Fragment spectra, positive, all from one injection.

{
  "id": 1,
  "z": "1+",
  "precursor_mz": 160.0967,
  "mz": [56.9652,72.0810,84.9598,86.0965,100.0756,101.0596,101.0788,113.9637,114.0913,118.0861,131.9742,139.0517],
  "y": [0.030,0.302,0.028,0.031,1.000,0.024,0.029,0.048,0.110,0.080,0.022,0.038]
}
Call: Likely formula C7H13NO3 ([M+H]+, ion C7H14NO3+). Estimated probability 0.96. Observed at 0.6 min.
Peak assignments: m/z 72.0810 C4H10N+; m/z 100.0756 C5H10NO+; m/z 114.0913 C6H12NO+; m/z 118.0861 C5H12NO2+

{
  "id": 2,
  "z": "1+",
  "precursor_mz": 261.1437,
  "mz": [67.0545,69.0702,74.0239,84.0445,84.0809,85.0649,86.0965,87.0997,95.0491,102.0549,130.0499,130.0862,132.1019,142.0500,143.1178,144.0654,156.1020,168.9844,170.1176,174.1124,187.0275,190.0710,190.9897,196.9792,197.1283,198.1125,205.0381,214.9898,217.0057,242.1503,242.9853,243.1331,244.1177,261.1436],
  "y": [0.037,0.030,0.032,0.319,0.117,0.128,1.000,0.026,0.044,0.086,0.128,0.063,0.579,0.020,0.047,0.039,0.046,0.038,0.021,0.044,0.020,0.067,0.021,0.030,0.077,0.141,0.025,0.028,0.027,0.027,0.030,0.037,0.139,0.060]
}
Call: [M+H]+ of C11H20N2O5. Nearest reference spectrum gamma-Glutamylleucine, CC(C)CC(NC(=O)CCC(N)C(=O)O)C(=O)O; the fit is partial, so an isomer is as likely. Class: Organic acids and derivatives / Carboxylic acids and derivatives. Observed at 0.5 min.
Peak assignments: m/z 84.0445 C4H6NO+; m/z 86.0965 C5H12N+; m/z 102.0549 C4H8NO2+; m/z 130.0499 C5H8NO3+; m/z 132.1019 C6H14NO2+; m/z 142.0500 C6H8NO3+; m/z 170.1176 C9H16NO2+; m/z 198.1125 C10H16NO3+; m/z 243.1331 C11H19N2O4+; m/z 244.1177 C11H18NO5+; m/z 261.1436 precursor

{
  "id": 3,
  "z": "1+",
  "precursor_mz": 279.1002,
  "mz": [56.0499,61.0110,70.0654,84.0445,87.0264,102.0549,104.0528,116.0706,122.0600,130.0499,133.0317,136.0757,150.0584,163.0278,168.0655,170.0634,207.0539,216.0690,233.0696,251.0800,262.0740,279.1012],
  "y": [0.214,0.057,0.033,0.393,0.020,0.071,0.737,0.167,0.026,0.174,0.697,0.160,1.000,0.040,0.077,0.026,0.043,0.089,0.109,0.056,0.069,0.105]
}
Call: [M+H]+ of gamma-Glutamylmethionine (C10H18N2O5S); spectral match. CSCCC(N=C(O)CCC(N)C(=O)O)C(=O)O. Belongs to Carboxylic acids and derivatives. Observed at 0.5 min.
Peak assignments: m/z 56.0499 C3H6N+; m/z 61.0110 C2H5S+; m/z 84.0445 C4H6NO+; m/z 87.0264 C4H7S+; m/z 102.0549 C4H8NO2+ (piece *CCC(N)C(=O)O); m/z 104.0528 C4H10NS+; m/z 122.0600 C7H8NO+; m/z 130.0499 C5H8NO3+; m/z 133.0317 C5H9O2S+ (piece *C(CCSC)C(=O)O); m/z 150.0584 C5H12NO2S+; m/z 168.0655 C8H10NO3+; m/z 170.0634 C8H12NOS+; m/z 216.0690 C9H14NO3S+; m/z 262.0740 C10H16NO5S+; m/z 279.1012 precursor

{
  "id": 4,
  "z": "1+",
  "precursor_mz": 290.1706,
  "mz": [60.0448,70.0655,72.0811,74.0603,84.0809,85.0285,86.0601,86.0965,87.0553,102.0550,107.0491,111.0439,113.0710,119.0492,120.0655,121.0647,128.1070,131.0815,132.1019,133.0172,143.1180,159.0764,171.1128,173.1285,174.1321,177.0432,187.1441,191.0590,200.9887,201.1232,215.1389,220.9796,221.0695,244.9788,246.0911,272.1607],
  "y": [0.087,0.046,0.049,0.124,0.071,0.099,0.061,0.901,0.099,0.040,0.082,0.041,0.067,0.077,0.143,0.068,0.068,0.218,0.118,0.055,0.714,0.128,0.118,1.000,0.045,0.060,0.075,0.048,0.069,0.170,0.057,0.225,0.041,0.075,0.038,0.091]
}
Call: Likely formula C12H23N3O5 ([M+H]+, ion C12H24N3O5+). Likely class: Carboxylic acids and derivatives. Estimated probability 0.95. Observed at 0.6 min.
Ranked candidates for C12H23N3O5 [M+H]+: Leu-Ser-Ala, CC(C)CC(N)C(=O)NC(CO)C(=O)NC(C)C(=O)O, p=8%; Ser-Leu-Ala, CC(C)CC(NC(=O)C(N)CO)C(=O)NC(C)C(=O)O, p=7%; Gly-Leu-Thr, CC(C)CC(NC(=O)CN)C(=O)NC(C(=O)O)C(C)O, p=6%; not listed, p=79%
Peak assignments: m/z 60.0448 C2H6NO+; m/z 70.0655 C4H8N+; m/z 72.0811 C4H10N+; m/z 74.0603 C3H8NO+; m/z 84.0809 C5H10N+; m/z 85.0285 C4H5O2+; m/z 86.0601 C4H8NO+; m/z 86.0965 C5H12N+; m/z 87.0553 C3H7N2O+; m/z 107.0491 C7H7O+; m/z 111.0439 C6H7O2+; m/z 113.0710 C5H9N2O+; m/z 119.0492 C8H7O+; m/z 120.0655 C4H10NO3+; m/z 121.0647 C8H9O+; m/z 128.1070 C7H14NO+; m/z 131.0815 C5H11N2O2+; m/z 132.1019 C6H14NO2+; m/z 143.1180 C7H15N2O+; m/z 159.0764 C6H11N2O3+; m/z 171.1128 C8H15N2O2+; m/z 173.1285 C8H17N2O2+; m/z 187.1441 C9H19N2O2+; m/z 201.1232 C9H17N2O3+; m/z 215.1389 C10H19N2O3+; m/z 272.1607 C12H22N3O4+

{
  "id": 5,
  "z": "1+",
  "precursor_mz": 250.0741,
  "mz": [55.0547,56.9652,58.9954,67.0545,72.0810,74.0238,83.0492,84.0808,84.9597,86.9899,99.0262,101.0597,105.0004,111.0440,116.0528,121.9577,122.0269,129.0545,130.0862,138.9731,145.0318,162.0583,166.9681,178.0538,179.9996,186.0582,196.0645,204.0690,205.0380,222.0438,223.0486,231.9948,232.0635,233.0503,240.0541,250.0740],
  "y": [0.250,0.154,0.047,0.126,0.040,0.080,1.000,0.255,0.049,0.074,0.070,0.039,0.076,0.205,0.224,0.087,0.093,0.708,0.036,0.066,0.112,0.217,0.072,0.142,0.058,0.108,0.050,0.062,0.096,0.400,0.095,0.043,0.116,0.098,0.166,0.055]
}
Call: Likely formula C9H15NO5S ([M+H]+, ion C9H16NO5S+). Likely class: Carboxylic acids and derivatives. Estimated probability 0.96. Observed at 0.5 min.
Peak assignments: m/z 55.0547 C4H7+; m/z 58.9954 C2H3S+; m/z 67.0545 C5H7+; m/z 74.0238 C2H4NO2+; m/z 83.0492 C5H7O+; m/z 84.0808 C5H10N+; m/z 86.9899 C3H3OS+; m/z 99.0262 C5H7S+; m/z 105.0004 C3H5O2S+; m/z 111.0440 C6H7O2+; m/z 116.0528 C5H10NS+; m/z 122.0269 C3H8NO2S+; m/z 129.0545 C6H9O3+; m/z 145.0318 C6H9O2S+; m/z 162.0583 C6H12NO2S+; m/z 178.0538 C6H12NO3S+; m/z 186.0582 C8H12NO2S+; m/z 196.0645 C6H14NO4S+; m/z 204.0690 C8H14NO3S+; m/z 222.0438 C7H12NO5S+; m/z 232.0635 C9H14NO4S+; m/z 250.0740 precursor

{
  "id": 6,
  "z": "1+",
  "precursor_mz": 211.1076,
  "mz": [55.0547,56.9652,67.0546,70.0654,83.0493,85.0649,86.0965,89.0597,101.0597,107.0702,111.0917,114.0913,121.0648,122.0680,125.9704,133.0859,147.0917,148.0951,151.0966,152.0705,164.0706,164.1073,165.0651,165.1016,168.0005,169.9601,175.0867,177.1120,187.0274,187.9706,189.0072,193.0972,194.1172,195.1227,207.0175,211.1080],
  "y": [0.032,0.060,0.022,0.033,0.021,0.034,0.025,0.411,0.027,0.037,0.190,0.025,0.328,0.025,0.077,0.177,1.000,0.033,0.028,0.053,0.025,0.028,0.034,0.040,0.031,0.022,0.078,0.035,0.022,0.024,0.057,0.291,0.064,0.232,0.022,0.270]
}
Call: Likely formula C10H14N2O3 ([M+H]+, ion C10H15N2O3+). Estimated probability 0.82. Observed at 0.5 min.
Peak assignments: m/z 89.0597 C4H9O2+; m/z 111.0917 C6H11N2+; m/z 121.0648 C8H9O+; m/z 147.0917 C9H11N2+; m/z 152.0705 C8H10NO2+; m/z 165.1016 C9H13N2O+; m/z 175.0867 C10H11N2O+; m/z 193.0972 C10H13N2O2+; m/z 211.1080 precursor

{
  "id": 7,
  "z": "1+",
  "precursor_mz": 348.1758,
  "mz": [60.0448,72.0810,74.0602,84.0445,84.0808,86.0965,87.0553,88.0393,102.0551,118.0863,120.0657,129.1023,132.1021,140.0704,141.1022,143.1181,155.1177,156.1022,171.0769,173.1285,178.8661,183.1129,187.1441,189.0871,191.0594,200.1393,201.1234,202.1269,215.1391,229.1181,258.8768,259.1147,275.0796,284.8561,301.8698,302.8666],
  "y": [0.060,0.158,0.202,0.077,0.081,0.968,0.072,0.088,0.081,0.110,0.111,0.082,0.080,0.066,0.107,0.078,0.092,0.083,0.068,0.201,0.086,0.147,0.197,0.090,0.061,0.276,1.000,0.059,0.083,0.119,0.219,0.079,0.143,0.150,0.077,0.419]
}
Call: Likely formula C14H25N3O7 ([M+H]+, ion C14H26N3O7+). Likely class: Polypeptides. Estimated probability 0.96. Observed at 0.5 min.
Peak assignments: m/z 60.0448 C2H6NO+; m/z 72.0810 C4H10N+; m/z 74.0602 C3H8NO+; m/z 84.0445 C4H6NO+; m/z 84.0808 C5H10N+; m/z 86.0965 C5H12N+; m/z 87.0553 C3H7N2O+; m/z 88.0393 C3H6NO2+; m/z 102.0551 C4H8NO2+; m/z 118.0863 C5H12NO2+; m/z 120.0657 C4H10NO3+; m/z 129.1023 C6H13N2O+; m/z 132.1021 C6H14NO2+; m/z 140.0704 C7H10NO2+; m/z 141.1022 C7H13N2O+; m/z 143.1181 C7H15N2O+; m/z 155.1177 C8H15N2O+; m/z 156.1022 C8H14NO2+; m/z 171.0769 C7H11N2O3+; m/z 173.1285 C8H17N2O2+; m/z 183.1129 C9H15N2O2+; m/z 187.1441 C9H19N2O2+; m/z 189.0871 C7H13N2O4+; m/z 191.0594 C13H7N2+; m/z 200.1393 C9H18N3O2+; m/z 201.1234 C9H17N2O3+; m/z 215.1391 C10H19N2O3+; m/z 229.1181 C10H17N2O4+

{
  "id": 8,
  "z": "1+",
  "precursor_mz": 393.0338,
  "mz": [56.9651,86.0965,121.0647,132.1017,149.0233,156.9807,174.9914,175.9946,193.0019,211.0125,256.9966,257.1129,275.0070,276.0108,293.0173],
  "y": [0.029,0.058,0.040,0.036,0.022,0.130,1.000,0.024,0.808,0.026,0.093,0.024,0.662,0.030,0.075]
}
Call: No annotation. Observed at 0.4 min.

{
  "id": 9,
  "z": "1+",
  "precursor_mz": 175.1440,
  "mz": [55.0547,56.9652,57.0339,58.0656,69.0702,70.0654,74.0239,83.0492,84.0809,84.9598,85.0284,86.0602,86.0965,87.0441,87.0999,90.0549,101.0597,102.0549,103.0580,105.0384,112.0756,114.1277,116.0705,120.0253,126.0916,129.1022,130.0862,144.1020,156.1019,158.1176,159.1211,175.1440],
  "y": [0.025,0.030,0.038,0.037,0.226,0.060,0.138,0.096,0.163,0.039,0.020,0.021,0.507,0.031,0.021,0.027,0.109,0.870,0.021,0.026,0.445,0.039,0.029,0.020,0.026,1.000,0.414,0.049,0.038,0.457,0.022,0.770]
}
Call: Likely formula C8H18N2O2 ([M+H]+, ion C8H19N2O2+). Estimated probability 0.74. Observed at 0.6 min.
Ranked candidates for C8H18N2O2 [M+H]+: ethyl N-(5-aminopentyl)carbamate, CCOC(=O)NCCCCCN, p=13%; CC(O)C(=O)NCCCCCN (in silico), p=7%; not listed, p=80%
Peak assignments: m/z 69.0702 C5H9+; m/z 70.0654 C4H8N+; m/z 74.0239 C2H4NO2+; m/z 83.0492 C5H7O+; m/z 84.0809 C5H10N+; m/z 86.0965 C5H12N+; m/z 101.0597 C5H9O2+; m/z 102.0549 C4H8NO2+; m/z 112.0756 C6H10NO+; m/z 129.1022 C6H13N2O+; m/z 130.0862 C6H12NO2+; m/z 144.1020 C7H14NO2+; m/z 158.1176 C8H16NO2+; m/z 175.1440 precursor

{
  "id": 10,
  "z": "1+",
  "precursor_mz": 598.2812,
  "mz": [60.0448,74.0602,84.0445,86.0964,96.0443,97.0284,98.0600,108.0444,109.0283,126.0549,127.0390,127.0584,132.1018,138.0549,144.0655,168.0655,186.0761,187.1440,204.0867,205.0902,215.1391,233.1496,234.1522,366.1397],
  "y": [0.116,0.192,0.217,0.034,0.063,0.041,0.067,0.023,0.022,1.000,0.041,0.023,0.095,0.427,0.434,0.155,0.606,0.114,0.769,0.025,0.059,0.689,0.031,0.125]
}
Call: Likely formula C24H43N3O14 ([M+H]+, ion C24H44N3O14+). Likely class: Organooxygen compounds. Estimated probability 1.00. Observed at 0.6 min.
Ranked candidates for C24H43N3O14 [M+H]+: CCC(C)C(NC(=O)C(N)C(C)OC1OC(CO)C(O)C(OC2OC(CO)C(O)C(O)C2O)C1NC(C)=O)C(=O)O (in silico), p=8%; CC(=O)NC1C(OC(C)C(N)C(=O)NC(CC(C)C)C(=O)O)OC(CO)C(O)C1OC1OC(CO)C(O)C(O)C1O (in silico), p=4%; not listed, p=88%
Peak assignments: m/z 60.0448 C2H6NO+; m/z 74.0602 C3H8NO+; m/z 84.0445 C4H6NO+; m/z 96.0443 C5H6NO+; m/z 97.0284 C5H5O2+; m/z 98.0600 C5H8NO+; m/z 126.0549 C6H8NO2+; m/z 127.0390 C6H7O3+; m/z 132.1018 C6H14NO2+; m/z 138.0549 C7H8NO2+; m/z 144.0655 C6H10NO3+; m/z 168.0655 C8H10NO3+; m/z 186.0761 C8H12NO4+; m/z 187.1440 C9H19N2O2+; m/z 204.0867 C8H14NO5+; m/z 215.1391 C10H19N2O3+; m/z 233.1496 C10H21N2O4+; m/z 366.1397 C14H24NO10+

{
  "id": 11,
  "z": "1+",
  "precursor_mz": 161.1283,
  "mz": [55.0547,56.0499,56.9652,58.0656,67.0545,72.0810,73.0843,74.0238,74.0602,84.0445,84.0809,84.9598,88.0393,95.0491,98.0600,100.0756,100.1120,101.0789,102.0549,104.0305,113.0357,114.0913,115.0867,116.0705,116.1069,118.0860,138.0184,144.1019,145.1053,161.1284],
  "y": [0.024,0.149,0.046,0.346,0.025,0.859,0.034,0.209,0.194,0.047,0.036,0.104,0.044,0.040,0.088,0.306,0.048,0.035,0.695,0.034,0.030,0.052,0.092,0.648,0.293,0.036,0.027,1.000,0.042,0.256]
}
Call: Ion formula C7H17N2O2+; adduct and structure open. Estimated probability 1.00. Observed at 0.5 min.
Peak assignments: m/z 56.0499 C3H6N+; m/z 58.0656 C3H8N+; m/z 72.0810 C4H10N+; m/z 74.0238 C2H4NO2+; m/z 74.0602 C3H8NO+; m/z 84.0445 C4H6NO+; m/z 88.0393 C3H6NO2+; m/z 98.0600 C5H8NO+; m/z 100.0756 C5H10NO+; m/z 100.1120 C6H14N+; m/z 102.0549 C4H8NO2+; m/z 114.0913 C6H12NO+; m/z 115.0867 C5H11N2O+; m/z 116.0705 C5H10NO2+; m/z 116.1069 C6H14NO+; m/z 144.1019 C7H14NO2+; m/z 161.1284 precursor

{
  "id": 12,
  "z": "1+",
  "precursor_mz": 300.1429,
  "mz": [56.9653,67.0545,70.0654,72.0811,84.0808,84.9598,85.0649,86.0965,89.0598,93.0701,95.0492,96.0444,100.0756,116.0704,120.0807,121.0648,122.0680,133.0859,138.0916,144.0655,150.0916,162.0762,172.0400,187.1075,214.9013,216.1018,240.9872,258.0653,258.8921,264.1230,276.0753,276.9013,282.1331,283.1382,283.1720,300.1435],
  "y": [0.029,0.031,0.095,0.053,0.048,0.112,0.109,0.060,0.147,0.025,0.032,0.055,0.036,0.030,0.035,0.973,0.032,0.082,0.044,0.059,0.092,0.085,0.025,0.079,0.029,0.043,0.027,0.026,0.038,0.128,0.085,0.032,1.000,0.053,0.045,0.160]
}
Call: Likely formula C14H21NO6 ([M+H]+, ion C14H22NO6+). Estimated probability 0.70. Observed at 0.4 min.
Peak assignments: m/z 70.0654 C4H8N+; m/z 72.0811 C4H10N+; m/z 84.0808 C5H10N+; m/z 85.0649 C5H9O+; m/z 86.0965 C5H12N+; m/z 89.0598 C4H9O2+; m/z 96.0444 C5H6NO+; m/z 121.0648 C8H9O+; m/z 138.0916 C8H12NO+; m/z 144.0655 C6H10NO3+; m/z 150.0916 C9H12NO+; m/z 162.0762 C6H12NO4+; m/z 216.1018 C13H14NO2+; m/z 264.1230 C14H18NO4+; m/z 282.1331 C14H20NO5+; m/z 300.1435 precursor

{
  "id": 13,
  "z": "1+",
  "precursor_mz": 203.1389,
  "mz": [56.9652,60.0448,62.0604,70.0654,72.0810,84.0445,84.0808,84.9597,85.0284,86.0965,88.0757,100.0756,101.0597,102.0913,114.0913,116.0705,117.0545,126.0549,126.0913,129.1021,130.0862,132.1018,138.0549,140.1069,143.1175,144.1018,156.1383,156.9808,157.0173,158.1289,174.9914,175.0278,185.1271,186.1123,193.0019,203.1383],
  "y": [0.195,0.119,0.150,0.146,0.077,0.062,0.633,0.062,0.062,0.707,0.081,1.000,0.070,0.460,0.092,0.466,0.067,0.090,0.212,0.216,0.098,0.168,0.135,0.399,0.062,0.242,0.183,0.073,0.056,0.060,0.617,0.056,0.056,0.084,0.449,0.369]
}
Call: Likely formula C9H18N2O3 ([M+H]+, ion C9H19N2O3+). Estimated probability 0.82. Observed at 0.4 min.
Peak assignments: m/z 60.0448 C2H6NO+; m/z 62.0604 C2H8NO+; m/z 70.0654 C4H8N+; m/z 72.0810 C4H10N+; m/z 84.0445 C4H6NO+; m/z 84.0808 C5H10N+; m/z 85.0284 C4H5O2+; m/z 86.0965 C5H12N+; m/z 88.0757 C4H10NO+; m/z 100.0756 C5H10NO+; m/z 101.0597 C5H9O2+; m/z 102.0913 C5H12NO+; m/z 114.0913 C6H12NO+; m/z 116.0705 C5H10NO2+; m/z 117.0545 C5H9O3+; m/z 126.0549 C6H8NO2+; m/z 126.0913 C7H12NO+; m/z 129.1021 C6H13N2O+; m/z 130.0862 C6H12NO2+; m/z 132.1018 C6H14NO2+; m/z 140.1069 C8H14NO+; m/z 143.1175 C7H15N2O+; m/z 144.1018 C7H14NO2+; m/z 186.1123 C9H16NO3+; m/z 203.1383 precursor

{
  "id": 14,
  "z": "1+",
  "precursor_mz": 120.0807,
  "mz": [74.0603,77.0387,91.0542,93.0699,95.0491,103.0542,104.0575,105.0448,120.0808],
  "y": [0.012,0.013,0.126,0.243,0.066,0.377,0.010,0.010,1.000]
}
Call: Ion formula C8H10N+; adduct and structure open. Estimated probability 1.00. Observed at 0.5 min.
Peak assignments: m/z 91.0542 C7H7+; m/z 93.0699 C7H9+; m/z 103.0542 C8H7+; m/z 120.0808 precursor

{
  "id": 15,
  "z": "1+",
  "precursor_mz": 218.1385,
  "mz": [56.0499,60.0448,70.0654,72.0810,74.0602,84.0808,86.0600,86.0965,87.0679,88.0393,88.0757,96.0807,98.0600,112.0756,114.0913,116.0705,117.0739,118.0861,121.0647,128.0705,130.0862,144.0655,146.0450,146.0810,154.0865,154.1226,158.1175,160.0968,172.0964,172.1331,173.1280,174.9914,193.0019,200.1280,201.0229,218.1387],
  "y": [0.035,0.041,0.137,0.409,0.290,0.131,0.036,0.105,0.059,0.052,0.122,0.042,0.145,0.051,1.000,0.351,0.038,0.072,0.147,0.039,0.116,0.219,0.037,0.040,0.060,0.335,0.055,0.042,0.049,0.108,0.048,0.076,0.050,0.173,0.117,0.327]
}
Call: Ion formula C10H20NO4+; adduct and structure open. Estimated probability 1.00. Observed at 0.4 min.
Peak assignments: m/z 60.0448 C2H6NO+; m/z 70.0654 C4H8N+; m/z 72.0810 C4H10N+; m/z 74.0602 C3H8NO+; m/z 84.0808 C5H10N+; m/z 86.0965 C5H12N+; m/z 88.0393 C3H6NO2+; m/z 88.0757 C4H10NO+; m/z 96.0807 C6H10N+; m/z 98.0600 C5H8NO+; m/z 112.0756 C6H10NO+; m/z 114.0913 C6H12NO+; m/z 116.0705 C5H10NO2+; m/z 118.0861 C5H12NO2+; m/z 121.0647 C8H9O+; m/z 130.0862 C6H12NO2+; m/z 144.0655 C6H10NO3+; m/z 154.0865 C8H12NO2+; m/z 154.1226 C9H16NO+; m/z 158.1175 C8H16NO2+; m/z 160.0968 C7H14NO3+; m/z 172.0964 C8H14NO3+; m/z 172.1331 C9H18NO2+; m/z 200.1280 C10H18NO3+; m/z 218.1387 precursor

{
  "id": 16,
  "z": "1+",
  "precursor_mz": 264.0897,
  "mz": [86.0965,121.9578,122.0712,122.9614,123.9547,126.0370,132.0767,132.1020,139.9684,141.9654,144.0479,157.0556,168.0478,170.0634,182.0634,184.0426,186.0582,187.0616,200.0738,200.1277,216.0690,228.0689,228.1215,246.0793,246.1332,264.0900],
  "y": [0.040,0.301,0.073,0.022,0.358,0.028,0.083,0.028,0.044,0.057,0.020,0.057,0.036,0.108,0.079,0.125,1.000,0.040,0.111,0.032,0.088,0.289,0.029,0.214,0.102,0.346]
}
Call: Likely formula C10H17NO5S ([M+H]+, ion C10H18NO5S+). Estimated probability 0.95. Observed at 0.4 min.
Peak assignments: m/z 86.0965 C5H12N+; m/z 170.0634 C8H12NOS+; m/z 182.0634 C9H12NOS+; m/z 184.0426 C8H10NO2S+; m/z 186.0582 C8H12NO2S+; m/z 200.0738 C9H14NO2S+; m/z 216.0690 C9H14NO3S+; m/z 228.0689 C10H14NO3S+; m/z 246.0793 C10H16NO4S+; m/z 264.0900 precursor

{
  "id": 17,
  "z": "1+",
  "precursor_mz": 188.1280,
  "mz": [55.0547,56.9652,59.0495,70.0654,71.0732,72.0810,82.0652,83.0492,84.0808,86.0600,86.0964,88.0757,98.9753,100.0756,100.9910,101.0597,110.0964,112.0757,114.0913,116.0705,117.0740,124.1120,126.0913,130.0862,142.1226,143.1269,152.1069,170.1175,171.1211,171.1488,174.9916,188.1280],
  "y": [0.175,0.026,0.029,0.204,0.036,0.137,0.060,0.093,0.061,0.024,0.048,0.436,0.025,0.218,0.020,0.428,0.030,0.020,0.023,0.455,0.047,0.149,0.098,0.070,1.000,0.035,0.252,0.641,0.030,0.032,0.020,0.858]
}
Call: Likely formula C9H17NO3 ([M+H]+, ion C9H18NO3+). Estimated probability 0.82. Observed at 0.4 min.
Peak assignments: m/z 55.0547 C4H7+; m/z 70.0654 C4H8N+; m/z 72.0810 C4H10N+; m/z 82.0652 C5H8N+; m/z 83.0492 C5H7O+; m/z 84.0808 C5H10N+; m/z 86.0964 C5H12N+; m/z 88.0757 C4H10NO+; m/z 100.0756 C5H10NO+; m/z 101.0597 C5H9O2+; m/z 116.0705 C5H10NO2+; m/z 124.1120 C8H14N+; m/z 126.0913 C7H12NO+; m/z 130.0862 C6H12NO2+; m/z 142.1226 C8H16NO+; m/z 152.1069 C9H14NO+; m/z 170.1175 C9H16NO2+; m/z 188.1280 precursor

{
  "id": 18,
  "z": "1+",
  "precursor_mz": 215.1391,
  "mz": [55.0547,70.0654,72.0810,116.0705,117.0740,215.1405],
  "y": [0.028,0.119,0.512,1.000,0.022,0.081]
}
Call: C10H18N2O3, seen as [M+H]+. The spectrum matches Valylproline, CC(C)C(N)C(=O)N1CCCC1C(=O)O (MSI level 2). (Organic acids and derivatives / Carboxylic acids and derivatives). Observed at 0.5 min.
Peak assignments: m/z 55.0547 C4H7+; m/z 70.0654 C4H8N+ pyrrolinium (proline/pyrrolidine immonium); m/z 72.0810 C4H10N+ valine immonium; m/z 116.0705 C5H10NO2+ (piece *N1CCCC1C(=O)O); m/z 215.1405 precursor

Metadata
Species: Homo sapiens
Acquired on: Q Exactive
Study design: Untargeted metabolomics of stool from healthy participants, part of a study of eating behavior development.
Sample metadata: material: stool; clinical group: healthy; extract: ethanol-water (9:1); method: C18 RP-UHPLC, Q Exactive, positive mode
Title: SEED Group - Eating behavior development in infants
Tags: Metabolomics
